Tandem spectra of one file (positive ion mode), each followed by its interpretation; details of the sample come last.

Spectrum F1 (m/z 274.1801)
strong (>30%): 175.062 188.071 [C11H10NO2+ loss of C6H14] 202.083 274.179 [precursor]
medium (5-30%): 90.888 93.054 93.071 103.050 105.031 107.064 118.068 120.897 124.087 125.014 132.045 [C8H6NO+] 133.053 144.085 146.062 147.068 148.072 148.093 150.059 159.066 175.031 175.903 178.058 186.054 189.076 198.088 200.104 206.096 272.161 272.203
weak (<5%): 104.049 [C7H6N+] 142.064 [C10H8N+] 147.102
Annotation: Ion C17H24NO2+, likely [M+H]+ of C17H23NO2; structure open. Estimated probability 0.96. Retention time: 561 s.

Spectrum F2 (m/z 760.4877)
strong (>30%): 286.179 327.230 760.485 [precursor]
medium (5-30%): 87.041 93.069 [C7H9+] 117.091 [C6H13O2+] 133.089 141.108 156.113 167.980 176.991 184.071 [C5H15NO4P+] 185.075 185.991 265.248 276.188 277.171 279.179 284.175 292.732 299.205 313.276 327.191 [C14H32O6P+] 328.231 385.176 400.136 413.209 429.315 435.196 478.300 506.245 555.220 558.579 565.322 [C31H50O7P+] 717.441 [C41H66O8P+ loss of C2H5N] 757.656
Annotation: The ion is best explained as C43H71NO8P+. Retention time: 654 s.

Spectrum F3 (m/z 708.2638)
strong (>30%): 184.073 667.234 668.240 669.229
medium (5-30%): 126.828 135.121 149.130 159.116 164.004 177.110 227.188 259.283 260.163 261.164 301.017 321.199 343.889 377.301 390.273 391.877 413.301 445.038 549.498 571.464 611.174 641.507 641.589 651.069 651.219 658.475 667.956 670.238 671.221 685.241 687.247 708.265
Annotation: Not annotated. Retention time: 665 s.

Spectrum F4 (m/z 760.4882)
strong (>30%): 760.489 [precursor]
medium (5-30%): 87.045 [C4H7O2+] 101.072 124.934 167.982 176.994 [C5H6O5P+] 184.074 185.986 226.949 246.149 [C15H20NO2+] 260.164 [C16H22NO2+] 283.267 314.215 319.173 323.957 325.314 328.971 331.988 336.279 339.308 379.340 410.990 422.237 478.233 [C25H37NO6P+] 479.254 [C26H40O6P+] 483.367 490.345 [C29H49NO3P+] 506.277 561.479 580.478 641.510 [C41H69O5+] 693.532 697.458 [C42H66O6P+ loss of CH5NO2] 718.423 756.523 758.496
Annotation: Formula only (level 4): ion C43H71NO8P+; adduct uncertain. Retention time: 687 s.

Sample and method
Species named by the depositors: Homo sapiens
Instrument: maXis
Preparation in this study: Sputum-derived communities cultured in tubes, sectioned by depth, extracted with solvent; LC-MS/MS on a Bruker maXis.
Treatment: untreated
Material: sputum culture section
Study: 3D WinCF Tubes
